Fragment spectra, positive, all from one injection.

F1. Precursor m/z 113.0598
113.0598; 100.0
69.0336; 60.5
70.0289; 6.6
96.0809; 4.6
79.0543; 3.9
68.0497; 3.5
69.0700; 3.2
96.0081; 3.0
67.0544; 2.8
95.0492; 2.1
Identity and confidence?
Composition C6H9O2+; not identified further. It comes off at 417 s.
Peak formulas, by exact mass: 67.0544 = C5H7+; 69.0336 = C4H5O+; 69.0700 = C5H9+; 113.0598 = C6H9O2+ (precursor)
Ranked candidates for C6H10O3 [M+H-H2O]+: (Hydroxyethyl)methacrylate, C=C(C)C(=O)OCCO 0.39; none of these 0.61

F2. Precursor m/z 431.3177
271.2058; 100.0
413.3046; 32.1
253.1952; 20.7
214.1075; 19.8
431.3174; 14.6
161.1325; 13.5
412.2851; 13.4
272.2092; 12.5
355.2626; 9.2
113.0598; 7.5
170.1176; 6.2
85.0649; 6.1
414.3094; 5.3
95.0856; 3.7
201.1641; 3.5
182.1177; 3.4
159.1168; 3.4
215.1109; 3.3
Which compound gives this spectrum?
Likely formula C27H42O4 ([M+H]+, ion C27H43O4+). Likely class: Steroids and steroid derivatives. It comes off at 410 s.
Peak formulas, by exact mass: 85.0649 = C5H9O+; 113.0598 = C6H9O2+; 161.1325 = C12H17+; 253.1952 = C19H25+; 271.2058 = C19H27O+; 355.2626 = C24H35O2+; 413.3046 = C27H41O3+; 431.3174 = C27H43O4+ (precursor)

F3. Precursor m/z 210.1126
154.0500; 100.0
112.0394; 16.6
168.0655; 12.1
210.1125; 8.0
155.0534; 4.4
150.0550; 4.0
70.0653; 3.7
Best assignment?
Composition C11H16NO3+; not identified further. It comes off at 402 s.
Peak formulas, by exact mass: 112.0394 = C5H6NO2+; 150.0550 = C8H8NO2+; 154.0500 = C7H8NO3+; 168.0655 = C8H10NO3+; 210.1125 = C11H16NO3+ (precursor)

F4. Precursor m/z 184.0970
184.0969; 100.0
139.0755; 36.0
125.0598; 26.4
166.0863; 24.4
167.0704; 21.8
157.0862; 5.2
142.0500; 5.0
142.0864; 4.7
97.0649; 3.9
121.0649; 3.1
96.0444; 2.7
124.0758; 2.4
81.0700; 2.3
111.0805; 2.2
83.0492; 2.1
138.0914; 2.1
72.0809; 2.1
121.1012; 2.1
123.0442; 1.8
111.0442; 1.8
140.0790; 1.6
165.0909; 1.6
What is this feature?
Likely formula C9H13NO3 ([M+H]+, ion C9H14NO3+). It comes off at 412 s.
Peak formulas, by exact mass: 72.0809 = C4H10N+; 81.0700 = C6H9+; 83.0492 = C5H7O+; 96.0444 = C5H6NO+; 97.0649 = C6H9O+; 111.0442 = C6H7O2+; 111.0805 = C7H11O+; 121.0649 = C8H9O+; 123.0442 = C7H7O2+; 124.0758 = C7H10NO+; 125.0598 = C7H9O2+; 138.0914 = C8H12NO+; 139.0755 = C8H11O2+; 142.0500 = C6H8NO3+; 142.0864 = C7H12NO2+; 157.0862 = C8H13O3+; 166.0863 = C9H12NO2+; 167.0704 = C9H11O3+; 184.0969 = C9H14NO3+ (precursor)
Ranked candidates for C9H13NO3 [M+H]+: 3-Aipta, CC(=O)C1=C(O)C(C(C)C)NC1=O 0.15; none of these 0.85

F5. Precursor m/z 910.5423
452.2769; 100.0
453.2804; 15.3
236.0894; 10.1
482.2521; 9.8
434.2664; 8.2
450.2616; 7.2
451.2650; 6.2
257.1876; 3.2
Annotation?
Unknown. It comes off at 403 s.

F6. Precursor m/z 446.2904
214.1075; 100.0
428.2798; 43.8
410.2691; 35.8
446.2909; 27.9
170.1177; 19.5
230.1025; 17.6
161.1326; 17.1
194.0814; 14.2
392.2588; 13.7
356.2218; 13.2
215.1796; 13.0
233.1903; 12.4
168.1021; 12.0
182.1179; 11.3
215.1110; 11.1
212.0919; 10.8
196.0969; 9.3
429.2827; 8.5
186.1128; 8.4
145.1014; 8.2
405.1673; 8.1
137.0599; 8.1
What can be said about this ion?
Likely formula C26H39NO5 ([M+H]+, ion C26H40NO5+). It comes off at 405 s.
Peak formulas, by exact mass: 137.0599 = C8H9O2+; 145.1014 = C11H13+; 161.1326 = C12H17+; 168.1021 = C9H14NO2+; 170.1177 = C9H16NO2+; 182.1179 = C10H16NO2+; 186.1128 = C9H16NO3+; 194.0814 = C10H12NO3+; 196.0969 = C10H14NO3+; 212.0919 = C10H14NO4+; 214.1075 = C10H16NO4+; 215.1796 = C16H23+; 230.1025 = C10H16NO5+; 233.1903 = C16H25O+; 356.2218 = C22H30NO3+; 392.2588 = C26H34NO2+; 410.2691 = C26H36NO3+; 428.2798 = C26H38NO4+; 446.2909 = C26H40NO5+ (precursor)

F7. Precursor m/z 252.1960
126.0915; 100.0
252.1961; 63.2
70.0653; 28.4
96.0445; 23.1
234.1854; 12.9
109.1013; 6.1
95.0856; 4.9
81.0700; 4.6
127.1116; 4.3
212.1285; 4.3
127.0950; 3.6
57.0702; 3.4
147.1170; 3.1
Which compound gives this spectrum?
Composition C15H26NO2+; not identified further. It comes off at 406 s.
Peak formulas, by exact mass: 70.0653 = C4H8N+; 81.0700 = C6H9+; 95.0856 = C7H11+; 96.0445 = C5H6NO+; 109.1013 = C8H13+; 126.0915 = C7H12NO+; 127.1116 = C8H15O+; 234.1854 = C15H24NO+; 252.1961 = C15H26NO2+ (precursor)

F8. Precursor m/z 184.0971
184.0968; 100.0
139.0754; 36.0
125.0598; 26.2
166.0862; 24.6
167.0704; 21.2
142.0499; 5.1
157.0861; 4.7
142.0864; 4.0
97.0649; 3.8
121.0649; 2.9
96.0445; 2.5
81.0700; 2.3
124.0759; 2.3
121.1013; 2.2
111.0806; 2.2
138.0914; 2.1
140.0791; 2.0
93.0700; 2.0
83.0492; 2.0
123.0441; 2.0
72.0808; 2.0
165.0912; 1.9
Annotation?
Likely formula C9H13NO3 ([M+H]+, ion C9H14NO3+). It comes off at 401 s.
Peak formulas, by exact mass: 72.0808 = C4H10N+; 81.0700 = C6H9+; 83.0492 = C5H7O+; 93.0700 = C7H9+; 96.0445 = C5H6NO+; 97.0649 = C6H9O+; 111.0806 = C7H11O+; 121.0649 = C8H9O+; 123.0441 = C7H7O2+; 124.0759 = C7H10NO+; 125.0598 = C7H9O2+; 138.0914 = C8H12NO+; 139.0754 = C8H11O2+; 142.0499 = C6H8NO3+; 142.0864 = C7H12NO2+; 157.0861 = C8H13O3+; 166.0862 = C9H12NO2+; 167.0704 = C9H11O3+; 184.0968 = C9H14NO3+ (precursor)
Ranked candidates for C9H13NO3 [M+H]+: 3-Aipta, CC(=O)C1=C(O)C(C(C)C)NC1=O 0.15; none of these 0.85

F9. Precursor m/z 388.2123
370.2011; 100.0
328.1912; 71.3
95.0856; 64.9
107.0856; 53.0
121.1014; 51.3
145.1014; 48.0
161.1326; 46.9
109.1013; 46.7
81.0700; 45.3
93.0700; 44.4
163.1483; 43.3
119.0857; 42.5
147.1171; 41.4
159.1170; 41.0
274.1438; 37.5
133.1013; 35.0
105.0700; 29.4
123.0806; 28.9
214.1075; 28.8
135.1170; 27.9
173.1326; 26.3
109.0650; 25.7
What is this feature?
Composition C22H30NO5+; not identified further. It comes off at 408 s.
Peak formulas, by exact mass: 81.0700 = C6H9+; 93.0700 = C7H9+; 95.0856 = C7H11+; 105.0700 = C8H9+; 107.0856 = C8H11+; 109.0650 = C7H9O+; 109.1013 = C8H13+; 119.0857 = C9H11+; 121.1014 = C9H13+; 123.0806 = C8H11O+; 133.1013 = C10H13+; 135.1170 = C10H15+; 145.1014 = C11H13+; 147.1171 = C11H15+; 159.1170 = C12H15+; 161.1326 = C12H17+; 163.1483 = C12H19+; 173.1326 = C13H17+; 214.1075 = C10H16NO4+; 274.1438 = C16H20NO3+; 328.1912 = C20H26NO3+; 370.2011 = C22H28NO4+

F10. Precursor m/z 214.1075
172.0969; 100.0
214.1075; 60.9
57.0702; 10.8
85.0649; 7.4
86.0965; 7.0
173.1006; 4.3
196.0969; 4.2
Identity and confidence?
Composition C10H16NO4+; not identified further. May be an in-source fragment. It comes off at 403 s.
Peak formulas, by exact mass: 57.0702 = C4H9+; 85.0649 = C5H9O+; 86.0965 = C5H12N+; 172.0969 = C8H14NO3+; 196.0969 = C10H14NO3+; 214.1075 = C10H16NO4+ (precursor)

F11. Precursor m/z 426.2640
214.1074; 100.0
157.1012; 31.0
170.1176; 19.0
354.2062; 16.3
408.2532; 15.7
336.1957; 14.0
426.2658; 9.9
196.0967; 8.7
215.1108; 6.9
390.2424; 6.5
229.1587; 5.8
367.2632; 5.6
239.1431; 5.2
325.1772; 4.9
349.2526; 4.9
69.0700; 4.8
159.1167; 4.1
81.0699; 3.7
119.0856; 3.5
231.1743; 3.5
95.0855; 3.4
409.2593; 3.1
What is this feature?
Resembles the [M+H]+ spectrum of a known compound (CCC(C)c1c(O)c(C(=O)C2C3C(C)CC(C)CC3C=CC2C2(C)OC2C)c(O)n1C, m/z 430.2952); the precursor differs by -H4. That gives C26H35NO4 ([M+H]+). Most simply four fewer hydrogens (two more double bonds or rings), position undetermined. The link is tentative. It comes off at 414 s.
Peak formulas, by exact mass: 69.0700 = C5H9+; 81.0699 = C6H9+; 95.0855 = C7H11+; 119.0856 = C9H11+; 157.1012 = C12H13+; 159.1167 = C12H15+; 170.1176 = C9H16NO2+; 196.0967 = C10H14NO3+; 214.1074 = C10H16NO4+; 231.1743 = C16H23O+; 239.1431 = C17H19O+; 336.1957 = C22H26NO2+; 354.2062 = C22H28NO3+; 390.2424 = C26H32NO2+; 408.2532 = C26H34NO3+; 426.2658 = C26H36NO4+ (precursor)

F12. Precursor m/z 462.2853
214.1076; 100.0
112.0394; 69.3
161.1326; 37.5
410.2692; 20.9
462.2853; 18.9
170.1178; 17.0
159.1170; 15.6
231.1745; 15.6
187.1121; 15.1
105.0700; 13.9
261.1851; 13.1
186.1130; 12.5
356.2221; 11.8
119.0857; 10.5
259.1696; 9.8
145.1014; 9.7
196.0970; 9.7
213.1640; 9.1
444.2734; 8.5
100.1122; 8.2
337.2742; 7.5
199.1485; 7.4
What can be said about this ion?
Likely formula C26H39NO6 ([M+H]+, ion C26H40NO6+). It comes off at 407 s.
Peak formulas, by exact mass: 100.1122 = C6H14N+; 105.0700 = C8H9+; 112.0394 = C5H6NO2+; 119.0857 = C9H11+; 145.1014 = C11H13+; 159.1170 = C12H15+; 161.1326 = C12H17+; 170.1178 = C9H16NO2+; 186.1130 = C9H16NO3+; 187.1121 = C13H15O+; 196.0970 = C10H14NO3+; 199.1485 = C15H19+; 213.1640 = C16H21+; 214.1076 = C10H16NO4+; 231.1745 = C16H23O+; 259.1696 = C17H23O2+; 261.1851 = C17H25O2+; 337.2742 = C21H37O3+; 356.2221 = C22H30NO3+; 444.2734 = C26H38NO5+; 462.2853 = C26H40NO6+ (precursor)

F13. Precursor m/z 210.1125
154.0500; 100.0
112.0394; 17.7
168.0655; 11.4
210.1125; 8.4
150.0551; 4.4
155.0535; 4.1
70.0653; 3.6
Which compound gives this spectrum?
Composition C11H16NO3+; not identified further. It comes off at 412 s.
Peak formulas, by exact mass: 112.0394 = C5H6NO2+; 150.0551 = C8H8NO2+; 154.0500 = C7H8NO3+; 168.0655 = C8H10NO3+; 210.1125 = C11H16NO3+ (precursor)

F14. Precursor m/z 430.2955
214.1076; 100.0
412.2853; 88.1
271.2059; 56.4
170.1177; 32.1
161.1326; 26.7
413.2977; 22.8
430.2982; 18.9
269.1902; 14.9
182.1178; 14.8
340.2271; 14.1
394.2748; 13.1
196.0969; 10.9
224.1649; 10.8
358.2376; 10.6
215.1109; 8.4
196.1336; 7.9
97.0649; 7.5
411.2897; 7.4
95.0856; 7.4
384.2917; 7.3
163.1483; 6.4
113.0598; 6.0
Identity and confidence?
[M+H]+ of C26H39NO4; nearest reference C1(C2(C)OC2C)C=CC2CC(C)CC(C)C2C1C(=O)c1c(O)c(C(C)CC)n(C)c1O, or a close isomer. It comes off at 406 s.
Peak formulas, by exact mass: 95.0856 = C7H11+; 97.0649 = C6H9O+; 161.1326 = C12H17+; 163.1483 = C12H19+; 170.1177 = C9H16NO2+; 182.1178 = C10H16NO2+; 196.0969 = C10H14NO3+; 196.1336 = C11H18NO2+; 214.1076 = C10H16NO4+; 224.1649 = C13H22NO2+; 340.2271 = C22H30NO2+; 358.2376 = C22H32NO3+; 394.2748 = C26H36NO2+; 412.2853 = C26H38NO3+; 430.2982 = C26H40NO4+ (precursor)

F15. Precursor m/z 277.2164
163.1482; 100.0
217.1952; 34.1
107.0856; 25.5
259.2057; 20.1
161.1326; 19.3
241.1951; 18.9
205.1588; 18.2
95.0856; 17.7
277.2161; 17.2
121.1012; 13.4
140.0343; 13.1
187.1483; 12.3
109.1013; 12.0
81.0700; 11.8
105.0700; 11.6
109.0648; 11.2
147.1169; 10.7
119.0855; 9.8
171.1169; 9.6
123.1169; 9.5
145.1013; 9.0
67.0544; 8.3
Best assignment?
Composition C18H29O2+; not identified further. It comes off at 415 s.
Peak formulas, by exact mass: 67.0544 = C5H7+; 81.0700 = C6H9+; 95.0856 = C7H11+; 105.0700 = C8H9+; 107.0856 = C8H11+; 109.0648 = C7H9O+; 109.1013 = C8H13+; 119.0855 = C9H11+; 121.1012 = C9H13+; 123.1169 = C9H15+; 145.1013 = C11H13+; 147.1169 = C11H15+; 161.1326 = C12H17+; 163.1482 = C12H19+; 187.1483 = C14H19+; 205.1588 = C14H21O+; 217.1952 = C16H25+; 241.1951 = C18H25+; 259.2057 = C18H27O+; 277.2161 = C18H29O2+ (precursor)

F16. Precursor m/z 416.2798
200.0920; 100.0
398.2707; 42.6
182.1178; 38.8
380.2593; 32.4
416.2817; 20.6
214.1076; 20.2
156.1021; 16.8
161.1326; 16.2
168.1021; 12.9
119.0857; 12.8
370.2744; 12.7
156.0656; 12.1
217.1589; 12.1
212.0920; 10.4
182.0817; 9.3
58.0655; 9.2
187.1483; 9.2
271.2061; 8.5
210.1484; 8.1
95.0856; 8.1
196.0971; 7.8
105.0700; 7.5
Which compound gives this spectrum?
Likely formula C25H37NO4 ([M+H]+, ion C25H38NO4+). It comes off at 409 s.
Peak formulas, by exact mass: 58.0655 = C3H8N+; 95.0856 = C7H11+; 105.0700 = C8H9+; 119.0857 = C9H11+; 156.0656 = C7H10NO3+; 156.1021 = C8H14NO2+; 161.1326 = C12H17+; 168.1021 = C9H14NO2+; 182.0817 = C9H12NO3+; 182.1178 = C10H16NO2+; 187.1483 = C14H19+; 196.0971 = C10H14NO3+; 200.0920 = C9H14NO4+; 210.1484 = C12H20NO2+; 212.0920 = C10H14NO4+; 214.1076 = C10H16NO4+; 217.1589 = C15H21O+; 271.2061 = C19H27O+; 370.2744 = C24H36NO2+; 380.2593 = C25H34NO2+; 398.2707 = C25H36NO3+; 416.2817 = C25H38NO4+ (precursor)
Ranked candidates for C25H37NO4 [M+H]+: CC1CC(C)C2C(C=CC(C3(C)OC3C)C2C(=O)C2=C(O)C(C(C)C)N(C)C2=O)C1 0.20; none of these 0.80

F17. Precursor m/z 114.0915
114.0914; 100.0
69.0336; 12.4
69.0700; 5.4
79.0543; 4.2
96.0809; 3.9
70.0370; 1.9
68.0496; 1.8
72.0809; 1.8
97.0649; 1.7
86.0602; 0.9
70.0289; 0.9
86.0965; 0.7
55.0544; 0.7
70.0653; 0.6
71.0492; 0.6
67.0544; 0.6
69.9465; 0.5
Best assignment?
Composition C6H12NO+; not identified further. It comes off at 400 s.
Peak formulas, by exact mass: 55.0544 = C4H7+; 67.0544 = C5H7+; 68.0496 = C4H6N+; 69.0336 = C4H5O+; 69.0700 = C5H9+; 70.0289 = C3H4NO+; 70.0653 = C4H8N+; 71.0492 = C4H7O+; 72.0809 = C4H10N+; 79.0543 = C6H7+; 86.0602 = C4H8NO+; 86.0965 = C5H12N+; 96.0809 = C6H10N+; 97.0649 = C6H9O+; 114.0914 = C6H12NO+ (precursor)

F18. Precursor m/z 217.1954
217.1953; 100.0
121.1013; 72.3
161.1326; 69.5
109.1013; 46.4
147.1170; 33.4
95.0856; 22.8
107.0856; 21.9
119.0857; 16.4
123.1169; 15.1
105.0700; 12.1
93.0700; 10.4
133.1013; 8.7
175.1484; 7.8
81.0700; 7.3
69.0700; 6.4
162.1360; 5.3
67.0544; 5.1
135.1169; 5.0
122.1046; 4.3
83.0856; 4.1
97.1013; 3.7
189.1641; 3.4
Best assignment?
Composition C16H25+; not identified further. It comes off at 408 s.
Peak formulas, by exact mass: 67.0544 = C5H7+; 69.0700 = C5H9+; 81.0700 = C6H9+; 83.0856 = C6H11+; 93.0700 = C7H9+; 95.0856 = C7H11+; 97.1013 = C7H13+; 105.0700 = C8H9+; 107.0856 = C8H11+; 109.1013 = C8H13+; 119.0857 = C9H11+; 121.1013 = C9H13+; 123.1169 = C9H15+; 133.1013 = C10H13+; 135.1169 = C10H15+; 147.1170 = C11H15+; 161.1326 = C12H17+; 175.1484 = C13H19+; 189.1641 = C14H21+; 217.1953 = C16H25+ (precursor)

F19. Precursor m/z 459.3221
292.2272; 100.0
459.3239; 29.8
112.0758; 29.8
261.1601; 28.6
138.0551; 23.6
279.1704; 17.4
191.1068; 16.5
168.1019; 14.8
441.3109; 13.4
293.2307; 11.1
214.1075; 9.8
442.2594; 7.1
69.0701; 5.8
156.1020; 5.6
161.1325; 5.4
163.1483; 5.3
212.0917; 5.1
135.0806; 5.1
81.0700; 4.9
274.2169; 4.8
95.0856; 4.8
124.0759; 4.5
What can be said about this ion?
Composition C27H43N2O4+; not identified further. It comes off at 413 s.
Peak formulas, by exact mass: 69.0701 = C5H9+; 81.0700 = C6H9+; 95.0856 = C7H11+; 112.0758 = C6H10NO+; 124.0759 = C7H10NO+; 135.0806 = C9H11O+; 138.0551 = C7H8NO2+; 156.1020 = C8H14NO2+; 161.1325 = C12H17+; 163.1483 = C12H19+; 168.1019 = C9H14NO2+; 191.1068 = C12H15O2+; 212.0917 = C10H14NO4+; 214.1075 = C10H16NO4+; 261.1601 = C15H21N2O2+; 274.2169 = C18H28NO+; 279.1704 = C15H23N2O3+; 292.2272 = C18H30NO2+; 441.3109 = C27H41N2O3+; 459.3239 = C27H43N2O4+ (precursor)

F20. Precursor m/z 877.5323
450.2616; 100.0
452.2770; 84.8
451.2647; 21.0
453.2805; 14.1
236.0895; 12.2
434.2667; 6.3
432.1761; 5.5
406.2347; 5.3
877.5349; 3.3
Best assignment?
No annotation. It comes off at 402 s.

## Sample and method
Source: Alternaria
Instrument: Q Exactive
Study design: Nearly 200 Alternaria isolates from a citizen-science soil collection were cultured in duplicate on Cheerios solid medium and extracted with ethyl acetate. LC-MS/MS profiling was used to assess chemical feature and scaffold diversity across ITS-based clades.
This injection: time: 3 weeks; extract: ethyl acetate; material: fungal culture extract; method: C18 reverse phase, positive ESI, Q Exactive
Study: Chemical and Genetic Fungal Diversity
Tags: LCMS, ALTERNARIA
MassIVE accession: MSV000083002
